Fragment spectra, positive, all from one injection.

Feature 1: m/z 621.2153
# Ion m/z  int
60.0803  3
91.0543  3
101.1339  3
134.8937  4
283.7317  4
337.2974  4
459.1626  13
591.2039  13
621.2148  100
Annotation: Ion formula C28H38NaO14+; adduct and structure open. It comes off at 3.5 min.
Peak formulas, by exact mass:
m/z 621.2148 C28H38NaO14+ (precursor)
m/z 591.2039 C27H36NaO13+ (loss of CH2O)
m/z 459.1626 C22H28NaO9+
m/z 91.0543 C7H7+

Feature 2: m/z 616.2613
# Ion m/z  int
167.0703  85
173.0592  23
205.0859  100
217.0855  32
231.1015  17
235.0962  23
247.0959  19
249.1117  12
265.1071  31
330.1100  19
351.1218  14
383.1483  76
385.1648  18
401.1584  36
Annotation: Ion C28H42NO14+, likely [M+NH4]+ of C28H38O14; structure open. Class: Lignan glycosides. It comes off at 3.8 min.
Peak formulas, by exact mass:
m/z 330.1100 C18H18O6+•
m/z 265.1071 C14H17O5+
m/z 249.1117 C14H17O4+
m/z 247.0959 C14H15O4+
m/z 235.0962 C13H15O4+
m/z 231.1015 C14H15O3+
m/z 217.0855 C13H13O3+
m/z 205.0859 C12H13O3+
m/z 173.0592 C11H9O2+
m/z 167.0703 C9H11O3+

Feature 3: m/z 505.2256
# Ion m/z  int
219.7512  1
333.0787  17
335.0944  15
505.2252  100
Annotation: Ion formula C21H38NaO12+; adduct and structure open. It comes off at 3.5 min.
Peak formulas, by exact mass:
m/z 505.2252 C21H38NaO12+ (precursor)
m/z 335.0944 C11H20NaO10+
m/z 333.0787 C11H18NaO10+

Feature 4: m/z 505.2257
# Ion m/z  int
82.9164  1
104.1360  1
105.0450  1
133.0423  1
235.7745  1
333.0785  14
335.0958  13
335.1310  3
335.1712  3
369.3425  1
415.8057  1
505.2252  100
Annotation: Ion formula C21H38NaO12+; adduct and structure open. It comes off at 3.5 min.
Peak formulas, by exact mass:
m/z 505.2252 C21H38NaO12+ (precursor)
m/z 335.1712 C15H27O8+
m/z 335.1310 C12H24NaO9+
m/z 335.0958 C11H20NaO10+
m/z 333.0785 C11H18NaO10+

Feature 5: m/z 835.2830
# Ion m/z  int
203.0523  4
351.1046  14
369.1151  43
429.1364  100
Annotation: Ion formula C34H52NaO22+; adduct and structure open. Class: Prenol lipids. It comes off at 3.7 min.
Peak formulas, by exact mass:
m/z 429.1364 C17H26NaO11+
m/z 369.1151 C15H22NaO9+
m/z 351.1046 C15H20NaO8+

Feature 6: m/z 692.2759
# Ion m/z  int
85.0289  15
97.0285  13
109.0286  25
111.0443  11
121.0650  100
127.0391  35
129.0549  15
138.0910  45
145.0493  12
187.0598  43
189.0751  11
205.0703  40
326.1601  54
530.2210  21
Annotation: Ion formula C30H46NO17+; adduct and structure open. It comes off at 3.6 min.
Peak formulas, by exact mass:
m/z 326.1601 C16H24NO6+
m/z 205.0703 C8H13O6+
m/z 189.0751 C8H13O5+
m/z 187.0598 C8H11O5+
m/z 145.0493 C6H9O4+
m/z 138.0910 C8H12NO+
m/z 129.0549 C6H9O3+
m/z 127.0391 C6H7O3+
m/z 121.0650 C8H9O+
m/z 111.0443 C6H7O2+
m/z 109.0286 C6H5O2+
m/z 97.0285 C5H5O2+
m/z 85.0289 C4H5O2+

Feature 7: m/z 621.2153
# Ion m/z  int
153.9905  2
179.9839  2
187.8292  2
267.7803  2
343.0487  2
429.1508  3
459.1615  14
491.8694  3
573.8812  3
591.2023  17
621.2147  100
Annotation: Ion C28H38NaO14+, likely [M+Na]+ of C28H38O14; structure open. It comes off at 3.5 min.
Peak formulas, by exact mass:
m/z 621.2147 C28H38NaO14+ (precursor)
m/z 591.2023 C27H36NaO13+ (loss of CH2O)
m/z 459.1615 C22H28NaO9+
m/z 429.1508 C21H26NaO8+
m/z 343.0487 C8H16NaO13+
Structure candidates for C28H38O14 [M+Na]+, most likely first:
8% COc1cc(C2OCC(O)(Cc3cc(OC)c(OC4OC(CO)C(O)C(O)C4O)c(OC)c3)C2CO)cc(OC)c1O (in silico)
8% COc1cc(C2OC(c3cc(OC)c(OC4OC(CO)C(O)C(O)C4O)c(OC)c3)C(CO)C2CO)cc(OC)c1O
84% not listed

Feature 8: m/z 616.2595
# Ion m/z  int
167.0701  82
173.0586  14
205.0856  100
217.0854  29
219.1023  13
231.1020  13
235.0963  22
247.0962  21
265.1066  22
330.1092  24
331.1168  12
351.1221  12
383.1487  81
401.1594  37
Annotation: Ion C28H42NO14+, likely [M+NH4]+ of C28H38O14; structure open. Class: Lignan glycosides. It comes off at 3.7 min.
Peak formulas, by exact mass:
m/z 331.1168 C18H19O6+
m/z 330.1092 C18H18O6+•
m/z 265.1066 C14H17O5+
m/z 247.0962 C14H15O4+
m/z 235.0963 C13H15O4+
m/z 231.1020 C14H15O3+
m/z 219.1023 C13H15O3+
m/z 217.0854 C13H13O3+
m/z 205.0856 C12H13O3+
m/z 167.0701 C9H11O3+

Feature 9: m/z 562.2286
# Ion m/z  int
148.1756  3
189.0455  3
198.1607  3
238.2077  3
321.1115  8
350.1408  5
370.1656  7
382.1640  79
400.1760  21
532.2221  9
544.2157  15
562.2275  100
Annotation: Ion C28H36NO11+, likely [M+H]+ of C28H35NO11; structure open. It comes off at 3.5 min.
Peak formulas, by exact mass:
m/z 562.2275 C28H36NO11+ (precursor)
m/z 544.2157 C28H34NO10+ (loss of H2O)
m/z 400.1760 C22H26NO6+
m/z 382.1640 C22H24NO5+
m/z 370.1656 C21H24NO5+
m/z 350.1408 C21H20NO4+
m/z 321.1115 C20H17O4+

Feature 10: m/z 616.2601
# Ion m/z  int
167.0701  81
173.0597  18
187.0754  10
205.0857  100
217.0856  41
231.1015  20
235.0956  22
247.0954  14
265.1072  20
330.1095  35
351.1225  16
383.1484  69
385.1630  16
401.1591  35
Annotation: Ion C28H42NO14+, likely [M+NH4]+ of C28H38O14; structure open. Class: Lignan glycosides. It comes off at 3.8 min.
Peak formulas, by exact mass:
m/z 330.1095 C18H18O6+•
m/z 265.1072 C14H17O5+
m/z 235.0956 C13H15O4+
m/z 231.1015 C14H15O3+
m/z 217.0856 C13H13O3+
m/z 205.0857 C12H13O3+
m/z 187.0754 C12H11O2+
m/z 173.0597 C11H9O2+
m/z 167.0701 C9H11O3+

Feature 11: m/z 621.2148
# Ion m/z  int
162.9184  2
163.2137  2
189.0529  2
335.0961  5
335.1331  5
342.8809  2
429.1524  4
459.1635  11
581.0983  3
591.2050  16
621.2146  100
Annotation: Ion C28H38NaO14+, likely [M+Na]+ of C28H38O14; structure open. It comes off at 3.7 min.
Peak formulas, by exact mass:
m/z 621.2146 C28H38NaO14+ (precursor)
m/z 591.2050 C27H36NaO13+ (loss of CH2O)
m/z 459.1635 C22H28NaO9+
m/z 429.1524 C21H26NaO8+
m/z 189.0529 C9H10NaO3+

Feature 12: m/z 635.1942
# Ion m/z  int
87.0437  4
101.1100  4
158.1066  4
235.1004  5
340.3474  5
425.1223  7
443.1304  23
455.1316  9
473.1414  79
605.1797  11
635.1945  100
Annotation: Ion C28H36NaO15+, likely [M+Na]+ of C28H36O15; structure open. It comes off at 3.7 min.
Peak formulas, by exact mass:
m/z 635.1945 C28H36NaO15+ (precursor)
m/z 473.1414 C22H26NaO10+
m/z 455.1316 C22H24NaO9+
m/z 443.1304 C21H24NaO9+
m/z 425.1223 C21H22NaO8+
m/z 87.0437 C4H7O2+

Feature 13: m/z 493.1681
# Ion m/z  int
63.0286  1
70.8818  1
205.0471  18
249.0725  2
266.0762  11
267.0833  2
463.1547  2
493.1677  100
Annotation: Ion C22H30NaO11+, likely [M+Na]+ of C22H30O11; structure open. It comes off at 3.5 min.
Peak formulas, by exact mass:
m/z 493.1677 C22H30NaO11+ (precursor)
m/z 267.0833 C11H16NaO6+
m/z 266.0762 C11H15NaO6+•
m/z 249.0725 C11H14NaO5+
m/z 205.0471 C9H10NaO4+
Structure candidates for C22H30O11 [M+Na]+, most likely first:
18% COc1cc(C(O)C(CO)Oc2c(OC)cc(C(O)C(O)CO)cc2OC)cc(OC)c1O (in silico)
82% not listed

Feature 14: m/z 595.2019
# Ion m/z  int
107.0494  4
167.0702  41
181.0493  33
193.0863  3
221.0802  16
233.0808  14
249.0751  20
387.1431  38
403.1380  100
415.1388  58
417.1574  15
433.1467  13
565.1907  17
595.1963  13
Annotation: Ion formula C28H35O14+; adduct and structure open. Class: Lignan glycosides. It comes off at 3.7 min.
Peak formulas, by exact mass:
m/z 595.1963 C28H35O14+ (precursor)
m/z 565.1907 C27H33O13+ (loss of CH2O)
m/z 415.1388 C22H23O8+
m/z 403.1380 C21H23O8+
m/z 387.1431 C21H23O7+
m/z 249.0751 C13H13O5+
m/z 233.0808 C13H13O4+
m/z 221.0802 C12H13O4+
m/z 181.0493 C9H9O4+
m/z 167.0702 C9H11O3+

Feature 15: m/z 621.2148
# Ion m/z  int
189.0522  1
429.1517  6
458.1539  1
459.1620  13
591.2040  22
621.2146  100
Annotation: Ion C28H38NaO14+, likely [M+Na]+ of C28H38O14; structure open. Class: Lignan glycosides. It comes off at 3.8 min.
Peak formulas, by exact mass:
m/z 621.2146 C28H38NaO14+ (precursor)
m/z 591.2040 C27H36NaO13+ (loss of CH2O)
m/z 459.1620 C22H28NaO9+
m/z 429.1517 C21H26NaO8+
m/z 189.0522 C9H10NaO3+
Structure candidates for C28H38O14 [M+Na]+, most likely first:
8% COc1cc(C2OCC(O)(Cc3cc(OC)c(OC4OC(CO)C(O)C(O)C4O)c(OC)c3)C2CO)cc(OC)c1O (in silico)
8% COc1cc(C2OC(c3cc(OC)c(OC4OC(CO)C(O)C(O)C4O)c(OC)c3)C(CO)C2CO)cc(OC)c1O
84% not listed

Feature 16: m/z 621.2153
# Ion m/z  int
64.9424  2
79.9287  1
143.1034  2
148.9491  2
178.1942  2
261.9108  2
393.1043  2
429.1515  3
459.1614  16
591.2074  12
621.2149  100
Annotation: Ion C28H38NaO14+, likely [M+Na]+ of C28H38O14; structure open. It comes off at 3.6 min.
Peak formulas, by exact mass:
m/z 621.2149 C28H38NaO14+ (precursor)
m/z 591.2074 C27H36NaO13+ (loss of CH2O)
m/z 459.1614 C22H28NaO9+
m/z 429.1515 C21H26NaO8+
m/z 393.1043 C15H21O12+
Structure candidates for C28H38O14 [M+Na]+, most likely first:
8% COc1cc(C2OCC(O)(Cc3cc(OC)c(OC4OC(CO)C(O)C(O)C4O)c(OC)c3)C2CO)cc(OC)c1O (in silico)
8% COc1cc(C2OC(c3cc(OC)c(OC4OC(CO)C(O)C(O)C4O)c(OC)c3)C(CO)C2CO)cc(OC)c1O
84% not listed

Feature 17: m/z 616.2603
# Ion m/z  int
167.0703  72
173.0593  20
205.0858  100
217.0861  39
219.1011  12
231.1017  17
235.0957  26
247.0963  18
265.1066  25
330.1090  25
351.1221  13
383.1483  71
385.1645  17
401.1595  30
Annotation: Ion C28H42NO14+, likely [M+NH4]+ of C28H38O14; structure open. Class: Lignan glycosides. It comes off at 3.8 min.
Peak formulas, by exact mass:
m/z 330.1090 C18H18O6+•
m/z 265.1066 C14H17O5+
m/z 247.0963 C14H15O4+
m/z 235.0957 C13H15O4+
m/z 231.1017 C14H15O3+
m/z 219.1011 C13H15O3+
m/z 217.0861 C13H13O3+
m/z 205.0858 C12H13O3+
m/z 173.0593 C11H9O2+
m/z 167.0703 C9H11O3+

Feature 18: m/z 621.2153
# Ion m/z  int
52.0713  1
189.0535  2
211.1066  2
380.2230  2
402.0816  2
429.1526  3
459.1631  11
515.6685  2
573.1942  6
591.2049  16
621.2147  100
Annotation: Ion C28H38NaO14+, likely [M+Na]+ of C28H38O14; structure open. It comes off at 3.5 min.
Peak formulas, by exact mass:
m/z 621.2147 C28H38NaO14+ (precursor)
m/z 591.2049 C27H36NaO13+ (loss of CH2O)
m/z 573.1942 C27H34NaO12+ (loss of CH4O2)
m/z 459.1631 C22H28NaO9+
Structure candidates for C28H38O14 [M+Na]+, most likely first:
8% COc1cc(C2OCC(O)(Cc3cc(OC)c(OC4OC(CO)C(O)C(O)C4O)c(OC)c3)C2CO)cc(OC)c1O (in silico)
8% COc1cc(C2OC(c3cc(OC)c(OC4OC(CO)C(O)C(O)C4O)c(OC)c3)C(CO)C2CO)cc(OC)c1O
84% not listed

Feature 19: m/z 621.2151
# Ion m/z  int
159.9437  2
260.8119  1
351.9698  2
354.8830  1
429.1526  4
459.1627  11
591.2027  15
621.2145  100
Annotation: Ion C28H38NaO14+, likely [M+Na]+ of C28H38O14; structure open. It comes off at 3.5 min.
Peak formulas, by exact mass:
m/z 621.2145 C28H38NaO14+ (precursor)
m/z 591.2027 C27H36NaO13+ (loss of CH2O)
m/z 459.1627 C22H28NaO9+
Structure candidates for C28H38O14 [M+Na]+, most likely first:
8% COc1cc(C2OCC(O)(Cc3cc(OC)c(OC4OC(CO)C(O)C(O)C4O)c(OC)c3)C2CO)cc(OC)c1O (in silico)
8% COc1cc(C2OC(c3cc(OC)c(OC4OC(CO)C(O)C(O)C4O)c(OC)c3)C(CO)C2CO)cc(OC)c1O
84% not listed

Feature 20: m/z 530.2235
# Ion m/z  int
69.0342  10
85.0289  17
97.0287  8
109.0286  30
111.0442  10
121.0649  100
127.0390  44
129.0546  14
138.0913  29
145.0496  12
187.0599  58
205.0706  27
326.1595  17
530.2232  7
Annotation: Ion C24H36NO12+, likely [M+H]+ of C24H35NO12; structure open. It comes off at 3.6 min.
Peak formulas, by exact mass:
m/z 530.2232 C24H36NO12+ (precursor)
m/z 326.1595 C16H24NO6+
m/z 205.0706 C8H13O6+
m/z 187.0599 C8H11O5+
m/z 145.0496 C6H9O4+
m/z 138.0913 C8H12NO+
m/z 129.0546 C6H9O3+
m/z 127.0390 C6H7O3+
m/z 121.0649 C8H9O+
m/z 111.0442 C6H7O2+
m/z 109.0286 C6H5O2+
m/z 97.0287 C5H5O2+
m/z 85.0289 C4H5O2+
m/z 69.0342 C4H5O+

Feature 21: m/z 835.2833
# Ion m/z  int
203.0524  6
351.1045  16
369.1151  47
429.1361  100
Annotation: Ion formula C34H52NaO22+; adduct and structure open. Class: Prenol lipids. It comes off at 3.7 min.
Peak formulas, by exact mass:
m/z 429.1361 C17H26NaO11+
m/z 369.1151 C15H22NaO9+
m/z 351.1045 C15H20NaO8+
m/z 203.0524 C6H12NaO6+

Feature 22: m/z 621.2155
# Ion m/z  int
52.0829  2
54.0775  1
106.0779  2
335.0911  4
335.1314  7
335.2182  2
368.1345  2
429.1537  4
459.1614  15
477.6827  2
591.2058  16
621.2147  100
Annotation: Ion C28H38NaO14+, likely [M+Na]+ of C28H38O14; structure open. It comes off at 3.6 min.
Peak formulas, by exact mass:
m/z 621.2147 C28H38NaO14+ (precursor)
m/z 591.2058 C27H36NaO13+ (loss of CH2O)
m/z 459.1614 C22H28NaO9+
m/z 335.2182 C18H32NaO4+
m/z 335.1314 C12H24NaO9+
m/z 335.0911 C20H15O5+

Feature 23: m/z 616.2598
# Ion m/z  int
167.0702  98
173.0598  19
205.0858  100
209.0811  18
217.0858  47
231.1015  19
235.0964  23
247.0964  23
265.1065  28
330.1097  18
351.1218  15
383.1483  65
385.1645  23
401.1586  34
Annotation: Ion C28H42NO14+, likely [M+NH4]+ of C28H38O14; structure open. Class: Lignan glycosides. It comes off at 3.8 min.
Peak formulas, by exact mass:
m/z 330.1097 C18H18O6+•
m/z 265.1065 C14H17O5+
m/z 247.0964 C14H15O4+
m/z 235.0964 C13H15O4+
m/z 231.1015 C14H15O3+
m/z 217.0858 C13H13O3+
m/z 209.0811 C11H13O4+
m/z 205.0858 C12H13O3+
m/z 173.0598 C11H9O2+
m/z 167.0702 C9H11O3+

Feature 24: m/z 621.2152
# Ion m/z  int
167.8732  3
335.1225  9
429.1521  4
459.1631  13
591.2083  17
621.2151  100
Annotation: Ion formula C28H38NaO14+; adduct and structure open. It comes off at 3.5 min.
Peak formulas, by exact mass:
m/z 621.2151 C28H38NaO14+ (precursor)
m/z 591.2083 C27H36NaO13+ (loss of CH2O)
m/z 459.1631 C22H28NaO9+
m/z 429.1521 C21H26NaO8+

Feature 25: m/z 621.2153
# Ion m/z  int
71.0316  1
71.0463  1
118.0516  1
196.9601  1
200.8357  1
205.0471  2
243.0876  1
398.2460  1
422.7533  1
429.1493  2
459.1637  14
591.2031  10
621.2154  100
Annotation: Ion C28H38NaO14+, likely [M+Na]+ of C28H38O14; structure open. It comes off at 3.6 min.
Peak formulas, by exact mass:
m/z 621.2154 C28H38NaO14+ (precursor)
m/z 591.2031 C27H36NaO13+ (loss of CH2O)
m/z 459.1637 C22H28NaO9+
m/z 243.0876 C11H15O6+
m/z 205.0471 C9H10NaO4+
Structure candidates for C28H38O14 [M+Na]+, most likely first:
8% COc1cc(C2OCC(O)(Cc3cc(OC)c(OC4OC(CO)C(O)C(O)C4O)c(OC)c3)C2CO)cc(OC)c1O (in silico)
8% COc1cc(C2OC(c3cc(OC)c(OC4OC(CO)C(O)C(O)C4O)c(OC)c3)C(CO)C2CO)cc(OC)c1O
84% not listed

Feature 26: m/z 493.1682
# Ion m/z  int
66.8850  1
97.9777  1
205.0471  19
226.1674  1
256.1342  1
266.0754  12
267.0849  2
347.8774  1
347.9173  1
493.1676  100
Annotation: Ion C22H30NaO11+, likely [M+Na]+ of C22H30O11; structure open. It comes off at 3.6 min.
Peak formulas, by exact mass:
m/z 493.1676 C22H30NaO11+ (precursor)
m/z 267.0849 C11H16NaO6+
m/z 266.0754 C11H15NaO6+•
m/z 205.0471 C9H10NaO4+
Structure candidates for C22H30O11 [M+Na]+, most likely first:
18% COc1cc(C(O)C(CO)Oc2c(OC)cc(C(O)C(O)CO)cc2OC)cc(OC)c1O (in silico)
82% not listed

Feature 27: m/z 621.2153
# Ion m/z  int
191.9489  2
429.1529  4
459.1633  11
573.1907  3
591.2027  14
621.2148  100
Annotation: Ion C28H38NaO14+, likely [M+Na]+ of C28H38O14; structure open. It comes off at 3.5 min.
Peak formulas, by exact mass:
m/z 621.2148 C28H38NaO14+ (precursor)
m/z 591.2027 C27H36NaO13+ (loss of CH2O)
m/z 459.1633 C22H28NaO9+
Structure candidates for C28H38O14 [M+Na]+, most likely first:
8% COc1cc(C2OCC(O)(Cc3cc(OC)c(OC4OC(CO)C(O)C(O)C4O)c(OC)c3)C2CO)cc(OC)c1O (in silico)
8% COc1cc(C2OC(c3cc(OC)c(OC4OC(CO)C(O)C(O)C4O)c(OC)c3)C(CO)C2CO)cc(OC)c1O
84% not listed

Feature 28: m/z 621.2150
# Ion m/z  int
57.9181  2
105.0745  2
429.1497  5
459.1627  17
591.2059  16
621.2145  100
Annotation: Ion C28H38NaO14+, likely [M+Na]+ of C28H38O14; structure open. Class: Lignan glycosides. It comes off at 3.6 min.
Peak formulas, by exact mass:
m/z 621.2145 C28H38NaO14+ (precursor)
m/z 591.2059 C27H36NaO13+ (loss of CH2O)
m/z 459.1627 C22H28NaO9+
Structure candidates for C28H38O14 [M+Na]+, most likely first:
8% COc1cc(C2OCC(O)(Cc3cc(OC)c(OC4OC(CO)C(O)C(O)C4O)c(OC)c3)C2CO)cc(OC)c1O (in silico)
8% COc1cc(C2OC(c3cc(OC)c(OC4OC(CO)C(O)C(O)C4O)c(OC)c3)C(CO)C2CO)cc(OC)c1O
84% not listed

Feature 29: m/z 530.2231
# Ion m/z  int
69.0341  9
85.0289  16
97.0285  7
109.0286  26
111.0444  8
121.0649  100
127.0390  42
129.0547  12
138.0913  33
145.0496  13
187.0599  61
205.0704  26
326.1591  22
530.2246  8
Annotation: Ion formula C24H36NO12+; adduct and structure open. It comes off at 3.7 min.
Peak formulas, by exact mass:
m/z 530.2246 C24H36NO12+ (precursor)
m/z 326.1591 C16H24NO6+
m/z 205.0704 C8H13O6+
m/z 187.0599 C8H11O5+
m/z 145.0496 C6H9O4+
m/z 138.0913 C8H12NO+
m/z 129.0547 C6H9O3+
m/z 127.0390 C6H7O3+
m/z 121.0649 C8H9O+
m/z 111.0444 C6H7O2+
m/z 109.0286 C6H5O2+
m/z 97.0285 C5H5O2+
m/z 85.0289 C4H5O2+
m/z 69.0341 C4H5O+

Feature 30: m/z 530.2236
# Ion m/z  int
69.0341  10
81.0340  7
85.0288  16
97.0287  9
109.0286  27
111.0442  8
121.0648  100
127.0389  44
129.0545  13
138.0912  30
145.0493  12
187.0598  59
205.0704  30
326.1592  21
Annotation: Ion C24H36NO12+, likely [M+H]+ of C24H35NO12; structure open. It comes off at 3.7 min.
Peak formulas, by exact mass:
m/z 326.1592 C16H24NO6+
m/z 205.0704 C8H13O6+
m/z 187.0598 C8H11O5+
m/z 145.0493 C6H9O4+
m/z 138.0912 C8H12NO+
m/z 129.0545 C6H9O3+
m/z 127.0389 C6H7O3+
m/z 121.0648 C8H9O+
m/z 111.0442 C6H7O2+
m/z 109.0286 C6H5O2+
m/z 97.0287 C5H5O2+
m/z 85.0288 C4H5O2+
m/z 81.0340 C5H5O+
m/z 69.0341 C4H5O+

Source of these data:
Sample origin: Teucrium scorodonia
Instrument: Orbitrap Fusion
Material: stem
Setting: botanical garden, adult live plants
Project: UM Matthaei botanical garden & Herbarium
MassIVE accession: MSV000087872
